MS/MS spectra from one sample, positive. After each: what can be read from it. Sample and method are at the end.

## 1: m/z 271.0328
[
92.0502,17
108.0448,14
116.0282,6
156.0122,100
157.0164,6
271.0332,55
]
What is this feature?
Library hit: sulfamethizole; C9H10N4O2S2; [M+H]+; c1(NS(=O)(=O)c2ccc(N)cc2)nnc(C)s1. Compound class: Benzenoids > Benzene and substituted derivatives. RT = 151 s.
Fragment ions: 92.0502 C6H6N+; 108.0448 C6H6NO+; 116.0282 C3H6N3S+; 271.0332 C9H11N4O2S2+ (precursor)

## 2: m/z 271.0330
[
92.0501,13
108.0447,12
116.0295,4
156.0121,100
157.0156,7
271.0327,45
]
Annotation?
Putatively sulfamethizole (C9H10N4O2S2, [M+H]+): Cc1nnc(NS(=O)(=O)c2ccc(N)cc2)s1. Belongs to Benzene and substituted derivatives. RT = 152 s.
Fragment ions: 92.0501 C6H6N+; 108.0447 C6H6NO+; 156.0121 C6H6NO2S+; 271.0327 C9H11N4O2S2+ (precursor)

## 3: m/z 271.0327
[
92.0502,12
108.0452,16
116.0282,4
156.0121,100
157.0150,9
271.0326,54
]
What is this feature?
Level 2: sulfamethizole | C9H10N4O2S2 | [M+H]+ | Cc1nnc(NS(=O)(=O)c2ccc(N)cc2)s1. (Benzene and substituted derivatives). RT = 154 s.
Fragment ions: 92.0502 C6H6N+; 108.0452 C6H6NO+; 116.0282 C3H6N3S+; 271.0326 C9H11N4O2S2+ (precursor)

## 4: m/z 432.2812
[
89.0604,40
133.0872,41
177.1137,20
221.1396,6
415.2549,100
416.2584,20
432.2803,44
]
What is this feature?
Composition C18H42NO10+; not identified further. Likely class: Organooxygen compounds. RT = 157 s.
Fragment ions: 89.0604 C4H9O2+; 415.2549 C18H39O10+; 432.2803 C18H42NO10+ (precursor)

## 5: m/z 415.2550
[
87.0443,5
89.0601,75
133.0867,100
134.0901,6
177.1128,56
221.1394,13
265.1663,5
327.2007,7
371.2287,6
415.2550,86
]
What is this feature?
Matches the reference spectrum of Nonaethylene glycol. Formula C18H38O10, ion [M+H]+, structure OCCOCCOCCOCCOCCOCCOCCOCCOCCO. (Organooxygen compounds) Possibly an in-source product of scan 4. RT = 158 s.
Fragment ions: 87.0443 C4H7O2+; 89.0601 C4H9O2+; 327.2007 C14H31O8+; 371.2287 C16H35O9+; 415.2550 C18H39O10+ (precursor)

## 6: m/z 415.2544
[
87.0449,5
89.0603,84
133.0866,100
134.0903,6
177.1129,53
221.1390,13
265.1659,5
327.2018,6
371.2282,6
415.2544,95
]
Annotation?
Nonaethylene glycol, C18H38O10, [M+H]+, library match (level 2). SMILES OCCOCCOCCOCCOCCOCCOCCOCCOCCO Regioisomers cannot be ruled out by MS2. Class: Organooxygen compounds. May be an in-source fragment of scan 4. RT = 158 s.
Fragment ions: 89.0603 C4H9O2+; 327.2018 C14H31O8+; 371.2282 C16H35O9+; 415.2544 C18H39O10+ (precursor)

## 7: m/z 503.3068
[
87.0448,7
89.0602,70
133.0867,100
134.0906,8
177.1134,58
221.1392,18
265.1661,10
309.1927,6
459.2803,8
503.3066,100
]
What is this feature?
Putatively undecaethylene glycol (C22H46O12, [M+H]+): OCCOCCOCCOCCOCCOCCOCCOCCOCCOCCOCCO. Class: Organic oxygen compounds / Organooxygen compounds. RT = 169 s.
Fragment ions: 87.0448 C4H7O2+; 89.0602 C4H9O2+; 459.2803 C20H43O11+; 503.3066 C22H47O12+ (precursor)

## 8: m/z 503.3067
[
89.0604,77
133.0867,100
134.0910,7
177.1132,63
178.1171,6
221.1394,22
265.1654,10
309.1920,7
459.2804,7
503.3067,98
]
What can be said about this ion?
[M+H]+, C22H46O12, C(COCCOCCOCCOCCOCCOCCOCCO)OCCOCCOCCO, undecaethylene glycol [level 2] No standard was run, so an isomer is possible. (Organic oxygen compounds / Organooxygen compounds). RT = 169 s.
Fragment ions: 89.0604 C4H9O2+; 265.1654 C12H25O6+; 459.2804 C20H43O11+; 503.3067 C22H47O12+ (precursor)

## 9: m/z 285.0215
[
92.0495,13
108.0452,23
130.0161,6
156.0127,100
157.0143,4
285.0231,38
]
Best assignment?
Neutral formula C10H9ClN4O2S ([M+H]+); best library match Sulfachloropyridazine, SMILES Nc1ccc(S(=O)(=O)Nc2ccc(Cl)nn2)cc1. The isomer Sulfaclozine (Nc1ccc(S(=O)(=O)Nc2cncc(Cl)n2)cc1) fits about as well. Compound class: Benzenoids > Benzene and substituted derivatives. RT = 170 s.
Fragment ions: 92.0495 C6H6N+; 108.0452 C6H6NO+; 130.0161 C4H5ClN3+; 285.0231 C10H10ClN4O2S+ (precursor)

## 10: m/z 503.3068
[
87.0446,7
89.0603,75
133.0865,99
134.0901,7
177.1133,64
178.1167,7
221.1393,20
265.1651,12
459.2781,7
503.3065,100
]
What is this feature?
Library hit: undecaethylene glycol; C22H46O12; [M+H]+; OCCOCCOCCOCCOCCOCCOCCOCCOCCOCCOCCO. Class: Organic oxygen compounds / Organooxygen compounds. RT = 170 s.
Fragment ions: 87.0446 C4H7O2+; 89.0603 C4H9O2+; 265.1651 C12H25O6+; 503.3065 C22H47O12+ (precursor)

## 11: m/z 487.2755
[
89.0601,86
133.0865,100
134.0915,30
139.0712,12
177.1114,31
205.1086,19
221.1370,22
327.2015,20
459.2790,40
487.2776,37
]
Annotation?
Composition C21H43O12+; not identified further. RT = 181 s.
Fragment ions: 89.0601 C4H9O2+; 327.2015 C14H31O8+; 459.2790 C20H43O11+; 487.2776 C21H43O12+ (precursor)

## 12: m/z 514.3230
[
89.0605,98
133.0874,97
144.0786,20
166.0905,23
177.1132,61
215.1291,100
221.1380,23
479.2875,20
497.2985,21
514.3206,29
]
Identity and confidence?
Composition C23H48NO11+; not identified further. RT = 228 s.
Fragment ions: 89.0605 C4H9O2+; 215.1291 C14H17NO+•; 514.3206 C23H48NO11+ (precursor)

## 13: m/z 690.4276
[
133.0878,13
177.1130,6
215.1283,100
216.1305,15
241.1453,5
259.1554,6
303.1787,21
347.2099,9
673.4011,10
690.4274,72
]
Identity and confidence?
C31H64NO15+; most likely C31H60O15 as [M+NH4]+. No structure assigned. RT = 239 s.
Candidates for C31H60O15 [M+NH4]+, with the chance of each: O=C(O)CCCCCCCC(=O)OCCOCCOCCOCCOCCOCCOCCOCCOCCOCCOCCO (in silico), p=0.19; other, p=0.81
Fragment ions: 215.1283 C11H19O4+; 303.1787 C15H27O6+; 673.4011 C31H61O15+; 690.4274 C31H64NO15+ (precursor)

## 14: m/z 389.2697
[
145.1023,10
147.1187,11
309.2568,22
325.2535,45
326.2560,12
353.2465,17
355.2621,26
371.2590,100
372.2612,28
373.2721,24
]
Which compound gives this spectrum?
Composition C24H37O4+; not identified further. Likely class: Steroids and steroid derivatives. RT = 307 s.
Fragment ions: 309.2568 C23H33+; 325.2535 C23H33O+; 353.2465 C24H33O2+; 371.2590 C24H35O3+

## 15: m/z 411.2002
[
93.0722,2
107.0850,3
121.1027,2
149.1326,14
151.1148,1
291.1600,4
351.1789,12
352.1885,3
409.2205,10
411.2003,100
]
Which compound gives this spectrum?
C19H32NaO8+; most likely C19H32O8 as [M+Na]+. No structure assigned. Likely class: Carboxylic acids and derivatives. RT = 315 s.
Fragment ions: 107.0850 C8H11+; 149.1326 C11H17+; 291.1600 C17H23O4+; 352.1885 C19H28O6+•; 411.2003 C19H32NaO8+ (precursor)

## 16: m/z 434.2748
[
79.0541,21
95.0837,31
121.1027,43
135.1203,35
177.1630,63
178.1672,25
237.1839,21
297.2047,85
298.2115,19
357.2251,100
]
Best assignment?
C21H40NO8+; most likely C21H36O8 as [M+NH4]+. No structure assigned. Likely class: Carboxylic acids and derivatives. RT = 344 s.
Candidates for C21H36O8 [M+NH4]+, with the chance of each: [7-acetyloxy-4,4-bis(3-acetyloxypropyl)heptyl] acetate, CC(=O)OCCCC(CCCOC(C)=O)(CCCOC(C)=O)CCCOC(C)=O, p=0.07; [(2S,3S,4R)-2,3,4-triacetyloxytridecyl] acetate, CCCCCCCCCC(OC(C)=O)C(OC(C)=O)C(COC(C)=O)OC(C)=O, p=0.05; other, p=0.88
Fragment ions: 79.0541 C6H7+; 177.1630 C13H21+; 237.1839 C15H25O2+; 297.2047 C17H29O4+; 357.2251 C19H33O6+

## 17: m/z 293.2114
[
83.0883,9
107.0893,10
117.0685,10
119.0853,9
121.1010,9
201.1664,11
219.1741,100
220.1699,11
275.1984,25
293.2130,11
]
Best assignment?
Composition C18H29O3+; not identified further. RT = 345 s.
Fragment ions: 119.0853 C9H11+; 121.1010 C9H13+; 219.1741 C15H23O+; 275.1984 C18H27O2+; 293.2130 C18H29O3+ (precursor)

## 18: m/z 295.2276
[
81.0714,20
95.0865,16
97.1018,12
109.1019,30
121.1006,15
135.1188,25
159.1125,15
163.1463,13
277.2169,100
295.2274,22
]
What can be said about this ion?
Composition C18H31O3+; not identified further. RT = 359 s.
Fragment ions: 97.1018 C7H13+; 109.1019 C8H13+; 121.1006 C9H13+; 277.2169 C18H29O2+; 295.2274 C18H31O3+ (precursor)

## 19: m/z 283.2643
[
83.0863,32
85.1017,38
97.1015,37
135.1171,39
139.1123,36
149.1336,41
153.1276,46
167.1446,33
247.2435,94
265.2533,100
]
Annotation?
Composition C18H35O2+; not identified further. RT = 386 s.
Fragment ions: 83.0863 C6H11+; 85.1017 C6H13+; 97.1015 C7H13+; 135.1171 C10H15+; 139.1123 C9H15O+; 153.1276 C10H17O+; 265.2533 C18H33O+

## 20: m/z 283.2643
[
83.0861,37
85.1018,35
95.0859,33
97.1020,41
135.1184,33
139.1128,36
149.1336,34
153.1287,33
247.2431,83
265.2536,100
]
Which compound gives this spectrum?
Composition C18H35O2+; not identified further. RT = 387 s.
Fragment ions: 83.0861 C6H11+; 85.1018 C6H13+; 95.0859 C7H11+; 97.1020 C7H13+; 247.2431 C18H31+; 265.2536 C18H33O+

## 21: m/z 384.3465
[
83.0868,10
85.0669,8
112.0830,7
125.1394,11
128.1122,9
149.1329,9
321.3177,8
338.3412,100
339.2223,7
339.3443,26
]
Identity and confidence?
Composition C23H46NO3+; not identified further. RT = 461 s.
Fragment ions: 149.1329 C11H17+; 338.3412 C22H44NO+

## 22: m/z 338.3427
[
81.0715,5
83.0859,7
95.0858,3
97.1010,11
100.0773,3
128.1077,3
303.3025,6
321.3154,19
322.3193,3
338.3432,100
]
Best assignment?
C22H44NO+; most likely C22H43NO as [M+H]+. No structure assigned. Likely class: Fatty Acyls. RT = 501 s.
Fragment ions: 83.0859 C6H11+; 95.0858 C7H11+; 97.1010 C7H13+; 128.1077 C7H14NO+; 303.3025 C22H39+; 321.3154 C22H41O+; 338.3432 C22H44NO+ (precursor)

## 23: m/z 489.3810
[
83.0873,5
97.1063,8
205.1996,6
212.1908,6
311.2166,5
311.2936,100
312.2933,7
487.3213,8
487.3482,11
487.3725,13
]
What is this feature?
C27H53O7+; most likely C27H52O7 as [M+H]+. No structure assigned. RT = 508 s.
Candidates for C27H52O7 [M+H]+, with the chance of each: CCCCCCCCCCCCCCCCCC(=O)OCCOCCOCCOCCC(=O)O, p=0.23; CCCCCCCCCCCCCCCCCC(=O)OCCOCCOCCOCC(=O)OC, p=0.04; other, p=0.73
Fragment ions: 311.2936 C20H39O2+

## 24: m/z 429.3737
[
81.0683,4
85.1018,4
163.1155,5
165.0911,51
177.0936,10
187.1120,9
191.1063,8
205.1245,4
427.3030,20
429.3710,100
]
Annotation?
Composition C29H49O2+; not identified further. RT = 547 s.
Fragment ions: 85.1018 C6H13+; 165.0911 C10H13O2+; 187.1120 C13H15O+; 191.1063 C12H15O2+; 429.3710 C29H49O2+ (precursor)

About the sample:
Species: Homo sapiens
MS platform: maXis
Study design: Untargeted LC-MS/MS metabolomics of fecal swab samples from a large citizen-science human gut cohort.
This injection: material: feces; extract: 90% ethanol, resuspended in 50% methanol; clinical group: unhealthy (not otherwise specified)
Data set: AmericanGut3K dataset
Keywords: Fecal
